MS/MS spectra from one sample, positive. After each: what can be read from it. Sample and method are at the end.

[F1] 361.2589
55.0547 5 C4H7+
69.0702 36 C5H9+
83.0857 8 C6H11+
90.9767 15
97.1013 28 C7H13+
107.0857 9 C8H11+
125.0965 43 C8H13O+
126.0998 4
135.0809 4 C9H11O+
158.9642 7
171.1018 31 C9H15O3+
189.1126 54 C9H17O4+
190.1160 5
221.1538 7
239.1644 10
257.1749 100 C14H25O4+
258.1784 18
343.2481 63 C19H35O5+ (loss of H2O)
344.2515 15
Annotation: Likely formula C19H36O6 ([M+H]+, ion C19H37O6+). Retention 276 s.
Candidates for C19H36O6 [M+H]+, with the chance of each: CC(C)(CO)COC(=O)CCCCCCCC(=O)OCC(C)(C)CO (in silico) (8%); bis(5-hydroxypentyl) nonanedioate, O=C(CCCCCCCC(=O)OCCCCCO)OCCCCCO (7%); none of these (85%)

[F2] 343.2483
55.0548 8 C4H7+
59.0609 6
67.0547 6 C5H7+
69.0703 63 C5H9+
79.0545 4 C6H7+
80.9481 4
81.0701 7 C6H9+
83.0857 9 C6H11+
85.0285 4 C4H5O2+
93.0701 7 C7H9+
97.1014 32 C7H13+
98.9843 13
107.0859 12 C8H11+
109.0651 5 C7H9O+
109.1015 4 C8H13+
125.0965 43 C8H13O+
126.0998 4
135.0807 5 C9H11O+
143.1069 4 C8H15O2+
153.0913 6 C9H13O2+
171.1019 28 C9H15O3+
189.1127 55 C9H17O4+
190.1161 5
221.1539 11
239.1644 13 C14H23O3+
257.1750 42 C14H25O4+ (loss of C5H10O)
258.1781 8
343.2482 100 C19H35O5+ (precursor)
Annotation: Ion formula C19H35O5+; adduct and structure open. Retention 276 s.

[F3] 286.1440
112.0759 7 C6H10NO+ (piece *C(=O)N1CCCCC1)
135.0444 19 C8H7O2+
143.0495 5 C10H7O+
171.0443 6 C11H7O2+
173.0601 4 C11H9O2+ (piece *C=CC=Cc1ccc2c(c1)OCO2)
201.0552 100 C12H9O3+ (piece *C(=O)C=CC=Cc1ccc2c(c1)OCO2)
202.0586 14
286.1439 68 C17H20NO3+ (precursor)
Annotation: [M+H]+ of Piperine (C17H19NO3); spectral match. O=C(C=CC=Cc1ccc2c(c1)OCO2)N1CCCCC1 Isomers are not excluded. Retention 278 s.

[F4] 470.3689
55.0548 4 C4H7+
57.0704 12 C4H9+
59.0496 100 C3H7O+
87.0806 4 C5H11O+
89.0598 31 C4H9O2+
101.0963 6 C6H13O+
103.0755 15 C5H11O2+
115.1120 13 C7H15O+
131.1072 4 C7H15O2+
133.0864 9 C6H13O3+
147.1020 7 C7H15O3+
159.1380 13 C9H19O2+
173.1541 9 C10H21O2+
Annotation: Likely formula C23H48O8 ([M+NH4]+, ion C23H52NO8+). Retention 279 s.
Candidates for C23H48O8 [M+NH4]+, with the chance of each: CCCCOCCCOCCOCCOCCOCCOCCOCCOCCCC (in silico) (8%); CCCCCOCCOCCOCCOCCOCCOCCOCCOCCCC (4%); none of these (88%)

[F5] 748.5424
55.0548 22 C4H7+
57.0704 30 C4H9+
59.0496 64 C3H7O+
73.0651 5 C4H9O+
83.0858 12 C6H11+
87.0442 9 C4H7O2+
87.0805 8 C5H11O+
89.0598 100 C4H9O2+
90.0631 5
91.8898 6
101.0599 6 C5H9O2+
101.0962 32 C6H13O+
103.0755 17 C5H11O2+
117.0911 8 C6H13O2+
129.0912 4 C7H13O2+
131.1070 10 C7H15O2+
133.0863 11 C6H13O3+
145.1226 36 C8H17O2+
146.1260 4
147.1020 7 C7H15O3+
159.1381 22 C9H19O2+
189.1489 5 C10H21O3+
203.1646 11 C11H23O3+
Annotation: Likely formula C36H74O14 ([M+NH4]+, ion C36H78NO14+). Retention 280 s.

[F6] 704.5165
55.0548 17 C4H7+
57.0704 25 C4H9+
59.0496 66 C3H7O+
73.0651 8 C4H9O+
83.0857 11 C6H11+
87.0440 9 C4H7O2+
87.0805 13 C5H11O+
89.0598 100 C4H9O2+
101.0599 6 C5H9O2+
101.0963 33 C6H13O+
103.0755 27 C5H11O2+
115.1120 4 C7H15O+
117.0913 5 C6H13O2+
131.1071 12 C7H15O2+
133.0863 14 C6H13O3+
145.1227 30 C8H17O2+
147.1018 6 C7H15O3+
159.1381 30 C9H19O2+
177.1124 4 C8H17O4+
189.1492 10 C10H21O3+
203.1646 13 C11H23O3+
Annotation: Likely formula C34H70O13 ([M+NH4]+, ion C34H74NO13+). Retention 281 s.

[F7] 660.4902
55.0548 21 C4H7+
57.0704 36 C4H9+
59.0497 100 C3H7O+
69.0703 7 C5H9+
73.0651 5 C4H9O+
83.0857 9 C6H11+
87.0443 9 C4H7O2+
87.0806 15 C5H11O+
89.0598 99 C4H9O2+
101.0599 10 C5H9O2+
101.0962 28 C6H13O+
103.0755 34 C5H11O2+
115.1120 5 C7H15O+
117.0912 7 C6H13O2+
131.1071 14 C7H15O2+
133.0865 14 C6H13O3+
145.1227 29 C8H17O2+
147.1019 11 C7H15O3+
159.1381 41 C9H19O2+
189.1490 7 C10H21O3+
191.1282 4 C9H19O4+
203.1645 13 C11H23O3+
Annotation: Likely formula C32H66O12 ([M+NH4]+, ion C32H70NO12+). Likely class: Organooxygen compounds. Retention 284 s.

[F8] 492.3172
89.0598 7 C4H9O2+
97.1013 10 C7H13+
125.0965 19 C8H13O+
171.1017 8 C9H15O3+
189.1126 14 C9H17O4+
211.1333 6 C12H19O3+
229.1436 100 C12H21O4+
230.1471 14
257.1747 4 C14H25O4+
271.1907 4 C15H27O4+
287.1855 34 C15H27O5+
288.1888 6
399.2380 7 C21H35O7+ (loss of C3H11NO2)
457.2799 22 C24H41O8+ (loss of H2O + NH3)
458.2834 6
Annotation: Likely formula C24H42O9 ([M+NH4]+, ion C24H46NO9+). Retention 284 s.

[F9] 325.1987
69.0703 10 C5H9+
91.8896 15
95.0856 9 C7H11+
98.9843 90
111.0803 7 C7H11O+
123.0421 15 C5H8NaO2+
128.9545 6
131.8484 6
149.0232 6
150.8909 7
174.9923 18
183.2261 6
197.0794 8 C8H14NaO4+
284.0583 8
325.1987 100 C16H30NaO5+ (precursor)
Annotation: Likely formula C16H30O5 ([M+Na]+, ion C16H30NaO5+). This ion alone may not settle the call. Retention 294 s.

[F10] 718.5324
55.0548 28 C4H7+
57.0704 28 C4H9+
59.0496 92 C3H7O+
69.0702 5 C5H9+
73.0651 6 C4H9O+
83.0856 14 C6H11+
87.0443 9 C4H7O2+
87.0806 21 C5H11O+
89.0598 100 C4H9O2+
101.0599 12 C5H9O2+
101.0963 37 C6H13O+
103.0755 34 C5H11O2+
115.1119 6 C7H15O+
117.0912 4 C6H13O2+
131.1071 15 C7H15O2+
133.0862 6 C6H13O3+
145.1226 39 C8H17O2+
147.1021 10 C7H15O3+
159.1381 33 C9H19O2+
160.1413 4
189.1489 8 C10H21O3+
203.1644 19 C11H23O3+
Annotation: Likely formula C35H72O13 ([M+NH4]+, ion C35H76NO13+). Likely class: Organooxygen compounds. Retention 296 s.

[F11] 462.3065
69.0702 19 C5H9+
83.0856 5 C6H11+
89.0599 4 C4H9O2+
97.1014 18 C7H13+
107.0857 6 C8H11+
125.0964 30 C8H13O+
153.0913 6 C9H13O2+
171.1017 18 C9H15O3+
189.1126 34 C9H17O4+
221.1537 5 C14H21O2+
239.1645 6 C14H23O3+
257.1749 100 C14H25O4+
258.1783 16
427.2693 47 C23H39O7+ (loss of H2O + NH3)
428.2726 14
Annotation: Likely formula C23H40O8 ([M+NH4]+, ion C23H44NO8+). Retention 296 s.
Candidates for C23H40O8 [M+NH4]+, with the chance of each: CC(C)(COC(=O)CCCCCCCC(=O)O)COC(=O)CCCCCCCC(=O)O (in silico) (13%); O=C(O)CCCCCCCC(=O)OCCCCCOC(=O)CCCCCCCC(=O)O (in silico) (3%); none of these (84%)

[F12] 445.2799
55.0548 6 C4H7+
59.0496 5 C3H7O+
67.0546 6 C5H7+
69.0703 29 C5H9+
76.0582 4
83.0494 5 C5H7O+
83.0858 15 C6H11+
89.0600 6 C4H9O2+
90.9767 9
93.0700 6 C7H9+
95.0857 4 C7H11+
97.1012 26 C7H13+
107.0856 8 C8H11+
125.0964 53 C8H13O+
126.0997 9
153.0910 8 C9H13O2+
166.0540 4
171.1020 23 C9H15O3+
189.1127 47 C9H17O4+
204.8934 4
237.1306 5
239.1642 8 C14H23O3+
242.9268 5
257.1750 100 C14H25O4+
258.1784 16
426.0702 5
427.2693 34 C23H39O7+ (loss of H2O)
428.2735 14
Annotation: Likely formula C23H40O8 ([M+H]+, ion C23H41O8+). Retention 296 s.
Candidates for C23H40O8 [M+H]+, with the chance of each: CC(C)(COC(=O)CCCCCCCC(=O)O)COC(=O)CCCCCCCC(=O)O (in silico) (17%); O=C(O)CCCCCCCC(=O)OCCCCCOC(=O)CCCCCCCC(=O)O (in silico) (3%); none of these (80%)

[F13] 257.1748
55.0548 13 C4H7+
67.0546 8 C5H7+
69.0339 6 C4H5O+
69.0702 93 C5H9+
70.0735 4
79.0545 7 C6H7+
81.0701 9 C6H9+
83.0857 20 C6H11+
93.0700 9 C7H9+
95.0856 4
97.1013 62 C7H13+
98.1047 7
107.0857 18 C8H11+
109.1015 4 C8H13+
125.0965 70 C8H13O+
126.0998 7
135.0807 7 C9H11O+
143.1070 5 C8H15O2+
153.0912 5 C9H13O2+
161.1324 4 C12H17+ (loss of C2H8O4)
167.0858 10
168.0891 6
171.1017 23 C9H15O3+ (loss of C5H10O)
189.1126 51 C9H17O4+ (loss of C5H8)
190.1161 6
221.1538 8 C14H21O2+ (loss of 2 H2O)
239.1644 8 C14H23O3+ (loss of H2O)
257.1749 100 C14H25O4+ (precursor)
Annotation: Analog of Azelaic acid (O=C(O)CCCCCCCC(=O)O); mass difference +68.0626, +C5H8. Formula C14H24O4, [M+H]+. Treat the relationship as a lead only. Co-elutes with F11, which gives this ion as a fragment: possibly formed in the source. Retention 297 s.

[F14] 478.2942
55.0548 12 C4H7+
59.0496 33 C3H7O+
67.0546 14 C5H7+
69.0702 31 C5H9+
81.0701 14 C6H9+
83.0857 17 C6H11+
87.0442 10 C4H7O2+
89.0599 21 C4H9O2+
95.0856 12 C7H11+
97.1014 19 C7H13+
101.0599 68 C5H9O2+
125.0964 33 C8H13O+
129.0549 100 C6H9O3+
171.1017 16 C9H15O3+
187.0972 21 C9H15O4+
189.1126 16 C9H17O4+
203.1284 15 C10H19O4+
215.1279 62 C11H19O4+
216.1314 11
229.1437 41 C12H21O4+
243.1596 24 C13H23O4+
257.1755 16 C14H25O4+
271.1907 33 C15H27O4+
315.2169 100
316.2204 15
337.2739 65 C21H37O3+
338.2775 19
443.2651 42
Annotation: lysophosphatidylethanolamine; LPE 18:2; C23H44NO7P; [M+H]+. Retention 298 s.

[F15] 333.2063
97.1013 8 C7H13+
109.1015 5 C8H13+
128.9538 5
149.0962 9 C10H13O+
165.0913 100 C10H13O2+
166.0945 10
177.0914 9 C11H13O2+
189.0913 6 C12H13O2+
191.1072 4 C12H15O2+
203.1074 15 C13H15O2+
205.1228 7 C13H17O2+
273.1493 5 C17H21O3+ (loss of C3H8O)
273.1842 5
283.1694 11 C19H23O2+ (loss of CH6O2)
301.1801 19 C19H25O3+ (loss of CH4O)
Annotation: Likely formula C20H28O4 ([M+H]+, ion C20H29O4+). Retention 298 s.

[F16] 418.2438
55.0548 5 C4H7+
59.0496 16 C3H7O+
67.0547 8 C5H7+
69.0703 40 C5H9+
87.0442 7 C4H7O2+
89.0599 7 C4H9O2+
97.0649 10 C6H9O+
97.1013 14 C7H13+
101.0599 7 C5H9O2+
113.0602 8 C6H9O2+
115.0391 8 C5H7O3+
125.0600 20 C7H9O2+
125.0964 18 C8H13O+
143.0707 37 C7H11O3+
161.0810 9 C7H13O4+
171.1015 9 C9H15O3+
183.1019 6 C10H15O3+
189.1119 19 C9H17O4+
201.1128 22 C10H17O4+
202.1164 5
215.1280 6 C11H19O4+
229.1436 25 C12H21O4+
257.1740 8
287.1854 17 C15H27O5+
288.1891 9
399.2746 14
401.2174 100 C20H33O8+ (loss of NH3)
402.2216 26
Annotation: Ion formula probably C20H36NO8+. Retention 299 s.
Candidates for C20H32O8 [M+NH4]+, with the chance of each: CC1COC(=O)CCCCCC(=O)OCC(C)OC(=O)CCCCCC(=O)O1 (4%); (AA-BD)2 cylic, O=C1CCCCC(=O)OCCCCOC(=O)CCCCC(=O)OCCCCO1 (4%); CC1COC(=O)CCCCCC(=O)OC(C)COC(=O)CCCCCC(=O)O1 (3%); none of these (89%)

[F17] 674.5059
55.0548 10 C4H7+
57.0704 22 C4H9+
59.0496 100 C3H7O+
83.0858 5 C6H11+
87.0806 12 C5H11O+
89.0598 42 C4H9O2+
101.0599 8 C5H9O2+
101.0963 18 C6H13O+
103.0755 32 C5H11O2+
115.1119 8 C7H15O+
131.1070 6 C7H15O2+
133.0862 6 C6H13O3+
145.1227 14 C8H17O2+
147.1020 7 C7H15O3+
159.1381 37 C9H19O2+
203.1647 7 C11H23O3+
217.1799 5 C12H25O3+
Annotation: Likely formula C33H68O12 ([M+NH4]+, ion C33H72NO12+). Retention 300 s.

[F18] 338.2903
57.0704 12 C4H9+
69.0703 6 C5H9+
71.0858 29 C5H11+
73.0650 7 C4H9O+
85.1014 16 C6H13+
89.0598 100
107.0705 5 C4H11O3+
133.0864 29
135.0034 8
151.0966 5 C6H15O4+
177.1125 8
195.1233 33 C8H19O5+
196.1266 5
209.0786 9
215.2007 6
305.9913 4
321.2633 41 C17H37O5+ (loss of NH3)
322.2671 6
Annotation: Likely formula C17H36O5 ([M+NH4]+, ion C17H40NO5+). Retention 302 s.
Candidates for C17H36O5 [M+NH4]+, with the chance of each: 2-[2-[2-(2-nonoxyethoxy)ethoxy]ethoxy]ethanol, CCCCCCCCCOCCOCCOCCOCCO (29%); 2-[2-[2-[2-(7-methyloctoxy)ethoxy]ethoxy]ethoxy]ethanol, CC(C)CCCCCCOCCOCCOCCOCCO (18%); 2-[2-[2-[2-(6-methyloctoxy)ethoxy]ethoxy]ethoxy]ethanol, CCC(C)CCCCCOCCOCCOCCOCCO (9%); none of these (44%)

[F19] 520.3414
60.0812 5 C3H10N+
86.0966 19 C5H12N+
104.1071 92 C5H14NO+
105.1106 4
125.0001 6 C2H6O4P+
184.0738 100 C5H15NO4P+
185.0771 4
520.3412 6 C26H51NO7P+ (precursor)
Annotation: Fragments are those of a lysophosphatidylcholine. Mass fits LPC 18:2, C26H50NO7P, as [M+H]+. Retention 303 s.

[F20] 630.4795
55.0548 8 C4H7+
57.0704 15 C4H9+
59.0496 100 C3H7O+
69.0703 5 C5H9+
83.0857 5 C6H11+
87.0805 12 C5H11O+
89.0598 35 C4H9O2+
101.0598 8 C5H9O2+
101.0963 15 C6H13O+
103.0755 31 C5H11O2+
115.1120 9 C7H15O+
131.1071 7 C7H15O2+
133.0864 6 C6H13O3+
145.1226 9 C8H17O2+
147.1018 5 C7H15O3+
159.1381 34 C9H19O2+
203.1645 7 C11H23O3+
Annotation: Likely formula C31H64O11 ([M+NH4]+, ion C31H68NO11+). Retention 304 s.

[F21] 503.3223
55.0548 8 C4H7+
67.0546 7 C5H7+
69.0702 26 C5H9+
79.0544 5 C6H7+
81.0701 7 C6H9+
83.0857 9 C6H11+
89.0598 5 C4H9O2+
93.0699 8 C7H9+
97.1013 31 C7H13+
107.0857 11 C8H11+
109.1016 5 C8H13+
125.0964 50 C8H13O+
126.0999 5
135.0808 7 C9H11O+
143.0707 6 C7H11O3+
147.1171 5 C11H15+
153.0913 8 C9H13O2+
171.1018 21 C9H15O3+
189.1125 43 C9H17O4+
193.1229 5 C12H17O2+
211.1333 6 C12H19O3+
221.1538 5 C14H21O2+
229.1436 100 C12H21O4+
230.1470 15
257.1746 30 C14H25O4+
315.2165 27 C17H31O5+
363.2887 10
485.3110 15 C26H45O8+ (loss of H2O)
Annotation: Likely formula C26H46O9 ([M+H]+, ion C26H47O9+). Retention 307 s.

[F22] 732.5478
55.0547 10 C4H7+
57.0704 20 C4H9+
59.0496 100 C3H7O+
69.0702 5 C5H9+
83.0857 5 C6H11+
87.0442 4 C4H7O2+
87.0805 11 C5H11O+
89.0598 39 C4H9O2+
101.0598 7 C5H9O2+
101.0962 20 C6H13O+
103.0755 34 C5H11O2+
115.1120 8 C7H15O+
131.1071 8 C7H15O2+
145.1225 12 C8H17O2+
159.1380 33 C9H19O2+
203.1646 6 C11H23O3+
Annotation: Likely formula C36H74O13 ([M+NH4]+, ion C36H78NO13+). Likely class: Organooxygen compounds. Retention 313 s.

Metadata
Sample origin: Homo sapiens
Instrument: Q Exactive
Study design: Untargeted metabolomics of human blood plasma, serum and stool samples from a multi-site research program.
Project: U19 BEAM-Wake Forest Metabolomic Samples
Keywords: Serum, Plasma, Fecal
Repository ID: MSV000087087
